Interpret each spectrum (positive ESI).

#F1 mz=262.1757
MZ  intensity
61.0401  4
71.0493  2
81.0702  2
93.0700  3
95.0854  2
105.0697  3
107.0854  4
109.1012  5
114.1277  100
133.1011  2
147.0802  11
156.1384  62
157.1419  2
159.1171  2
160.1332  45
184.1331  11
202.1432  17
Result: Level 4: C11H24N3O4+. RT = 230 s.
Peak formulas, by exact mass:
202.1432 C10H20NO3+
184.1331 C10H18NO2+
160.1332 C8H18NO2+
156.1384 C9H18NO+
147.0802 C10H11O+
114.1277 C7H16N+
109.1012 C8H13+
107.0854 C8H11+

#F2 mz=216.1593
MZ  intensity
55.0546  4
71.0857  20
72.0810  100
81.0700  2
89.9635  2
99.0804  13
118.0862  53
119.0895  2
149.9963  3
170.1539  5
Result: C11H22NO3+; most likely C11H21NO3 as [M+H]+. No structure assigned. Class: Carboxylic acids and derivatives. RT = 233 s.
Peak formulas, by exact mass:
170.1539 C10H20NO+
118.0862 C5H12NO2+
99.0804 C6H11O+
72.0810 C4H10N+
71.0857 C5H11+

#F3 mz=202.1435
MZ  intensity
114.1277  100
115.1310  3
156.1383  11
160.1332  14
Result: The ion is C10H20NO3+. Class: Carboxylic acids and derivatives. RT = 228 s.
Peak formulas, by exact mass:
160.1332 C8H18NO2+
156.1383 C9H18NO+
114.1277 C7H16N+

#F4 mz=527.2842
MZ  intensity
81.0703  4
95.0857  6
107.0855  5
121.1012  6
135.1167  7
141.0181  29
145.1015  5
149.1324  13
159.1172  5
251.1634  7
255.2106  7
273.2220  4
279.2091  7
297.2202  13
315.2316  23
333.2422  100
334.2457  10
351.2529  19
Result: C27H43O10+; most likely C27H42O10 as [M+H]+. No structure assigned. RT = 241 s.
Peak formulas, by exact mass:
351.2529 C21H35O4+
333.2422 C21H33O3+
315.2316 C21H31O2+
297.2202 C21H29O+
273.2220 C19H29O+
255.2106 C19H27+
251.1634 C15H23O3+
159.1172 C12H15+
149.1324 C11H17+
145.1015 C11H13+
141.0181 C6H5O4+
135.1167 C10H15+
121.1012 C9H13+
107.0855 C8H11+
95.0857 C7H11+
81.0703 C6H9+
Possible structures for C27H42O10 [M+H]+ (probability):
CC12CC(=O)C3C(CCC4CC(OC5OC(C(=O)O)C(O)C(O)C5O)CCC43C)C1CCC2C(O)CO 8%
CC12CCC(O)CC1CCC1C2CCC2(C)C1CCC2(O)C(=O)COC1OC(C(=O)O)C(O)C(O)C1O 4%
something else 88%

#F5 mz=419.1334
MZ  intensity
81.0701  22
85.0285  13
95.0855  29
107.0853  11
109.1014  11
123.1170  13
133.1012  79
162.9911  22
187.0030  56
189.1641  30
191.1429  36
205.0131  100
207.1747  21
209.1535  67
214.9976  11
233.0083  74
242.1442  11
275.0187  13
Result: Ion formula probably C21H23O9+. RT = 241 s.
Peak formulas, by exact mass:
275.0187 C13H7O7+
191.1429 C13H19O+
133.1012 C10H13+
123.1170 C9H15+
109.1014 C8H13+
107.0853 C8H11+
95.0855 C7H11+
85.0285 C4H5O2+
81.0701 C6H9+

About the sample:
Organism: Homo sapiens
Instrument: Q Exactive
Study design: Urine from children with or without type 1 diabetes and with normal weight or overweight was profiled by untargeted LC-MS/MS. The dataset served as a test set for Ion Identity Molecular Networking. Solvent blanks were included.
Material: urine
Method: C18 RP-UHPLC, positive mode, Q Exactive
Data set: IIN - Seed Urine Data
